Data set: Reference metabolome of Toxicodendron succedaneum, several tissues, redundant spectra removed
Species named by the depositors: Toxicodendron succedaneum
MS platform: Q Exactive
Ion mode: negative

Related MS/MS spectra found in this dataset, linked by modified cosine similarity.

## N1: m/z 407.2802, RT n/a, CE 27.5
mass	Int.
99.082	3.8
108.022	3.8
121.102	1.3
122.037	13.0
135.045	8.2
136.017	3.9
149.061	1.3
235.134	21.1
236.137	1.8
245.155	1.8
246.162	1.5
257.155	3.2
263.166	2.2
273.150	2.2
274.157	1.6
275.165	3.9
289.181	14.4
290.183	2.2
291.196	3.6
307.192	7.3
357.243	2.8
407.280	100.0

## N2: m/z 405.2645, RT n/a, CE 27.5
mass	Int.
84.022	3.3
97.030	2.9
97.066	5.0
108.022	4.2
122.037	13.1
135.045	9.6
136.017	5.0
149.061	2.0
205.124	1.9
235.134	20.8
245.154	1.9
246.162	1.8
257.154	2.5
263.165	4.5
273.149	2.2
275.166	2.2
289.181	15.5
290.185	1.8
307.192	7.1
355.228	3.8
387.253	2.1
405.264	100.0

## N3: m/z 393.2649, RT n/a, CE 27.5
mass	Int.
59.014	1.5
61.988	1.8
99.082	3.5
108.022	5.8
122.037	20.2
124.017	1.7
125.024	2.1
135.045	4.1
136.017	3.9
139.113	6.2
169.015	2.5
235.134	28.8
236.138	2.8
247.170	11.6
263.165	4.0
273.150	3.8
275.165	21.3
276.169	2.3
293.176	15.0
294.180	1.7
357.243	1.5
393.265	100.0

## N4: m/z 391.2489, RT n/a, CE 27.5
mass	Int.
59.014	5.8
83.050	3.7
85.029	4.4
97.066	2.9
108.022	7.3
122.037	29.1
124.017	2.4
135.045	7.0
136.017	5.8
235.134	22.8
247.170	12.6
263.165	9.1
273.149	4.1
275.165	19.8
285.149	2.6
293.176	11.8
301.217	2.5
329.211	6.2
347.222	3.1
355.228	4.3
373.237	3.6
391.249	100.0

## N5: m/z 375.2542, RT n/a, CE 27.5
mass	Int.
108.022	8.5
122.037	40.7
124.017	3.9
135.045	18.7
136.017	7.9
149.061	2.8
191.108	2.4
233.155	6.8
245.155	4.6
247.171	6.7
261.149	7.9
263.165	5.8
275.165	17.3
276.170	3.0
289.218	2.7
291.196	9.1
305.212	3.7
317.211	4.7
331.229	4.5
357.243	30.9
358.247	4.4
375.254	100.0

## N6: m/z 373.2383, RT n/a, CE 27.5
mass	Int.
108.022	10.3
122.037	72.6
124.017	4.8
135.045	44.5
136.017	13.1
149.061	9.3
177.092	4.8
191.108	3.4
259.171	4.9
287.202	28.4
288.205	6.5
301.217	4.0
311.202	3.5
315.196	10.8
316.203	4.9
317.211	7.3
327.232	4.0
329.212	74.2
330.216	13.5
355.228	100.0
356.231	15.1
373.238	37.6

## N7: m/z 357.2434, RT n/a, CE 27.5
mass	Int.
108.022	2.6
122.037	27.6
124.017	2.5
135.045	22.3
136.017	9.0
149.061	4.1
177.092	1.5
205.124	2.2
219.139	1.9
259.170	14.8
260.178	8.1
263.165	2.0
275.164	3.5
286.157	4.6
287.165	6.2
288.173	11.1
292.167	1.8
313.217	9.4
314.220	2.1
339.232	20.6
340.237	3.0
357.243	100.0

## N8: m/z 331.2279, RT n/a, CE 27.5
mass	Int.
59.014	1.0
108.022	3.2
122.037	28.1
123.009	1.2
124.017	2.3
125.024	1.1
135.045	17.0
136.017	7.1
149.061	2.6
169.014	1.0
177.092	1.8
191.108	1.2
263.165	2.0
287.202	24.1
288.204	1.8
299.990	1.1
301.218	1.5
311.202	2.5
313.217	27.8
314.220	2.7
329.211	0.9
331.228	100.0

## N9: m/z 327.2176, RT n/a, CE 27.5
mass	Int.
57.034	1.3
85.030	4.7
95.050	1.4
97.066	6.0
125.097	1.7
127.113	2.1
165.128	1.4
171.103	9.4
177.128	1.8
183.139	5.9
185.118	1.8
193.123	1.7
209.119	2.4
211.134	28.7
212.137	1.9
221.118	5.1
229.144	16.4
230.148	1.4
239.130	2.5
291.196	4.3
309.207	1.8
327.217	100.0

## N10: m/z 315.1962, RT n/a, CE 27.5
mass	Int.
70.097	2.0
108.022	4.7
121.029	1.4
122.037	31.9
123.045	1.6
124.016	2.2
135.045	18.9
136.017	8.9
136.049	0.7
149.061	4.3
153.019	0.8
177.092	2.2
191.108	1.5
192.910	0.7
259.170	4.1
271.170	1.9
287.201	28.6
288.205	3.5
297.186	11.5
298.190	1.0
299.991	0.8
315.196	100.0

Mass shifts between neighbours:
N4 vs N9: delta m/z 64.031, +C5H4
N2 vs N4: delta m/z 14.016, +CH2
N3 vs N4: delta m/z 2.016, +H2
N4 vs N5: delta m/z 15.995, +O
N1 vs N2: delta m/z 2.016, +H2
N5 vs N6: delta m/z 2.016, +H2
N6 vs N8: delta m/z 42.010, +C2H2O
N6 vs N10: delta m/z 58.042, +C3H6O
N6 vs N7: delta m/z 15.995, +O

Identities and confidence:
N9: FA 18:2;O3, C18H32O5, [M-H]- (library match). Only the carbons, unsaturation and extra oxygens of the chain are known.
N4: Ion C23H35O5-, likely [M-H]- of C23H36O5; structure open.
N2: Ion C24H37O5-, likely [M-H]- of C24H38O5; structure open.
N3: Ion C23H37O5-, likely [M-H]- of C23H38O5; structure open. Class: Fatty Acyls.
N5: Composition C23H35O4-; not identified further.
N1: Ion C24H39O5-, likely [M-H]- of C24H40O5; structure open.
N6: Composition C23H33O4-; not identified further.
N8: Ion C21H31O3-, likely [M-H]- of C21H32O3; structure open.
N10: Ion C20H27O3-, likely [M-H]- of C20H28O3; structure open.
N7: Ion C23H33O3-, likely [M-H]- of C23H34O3; structure open.
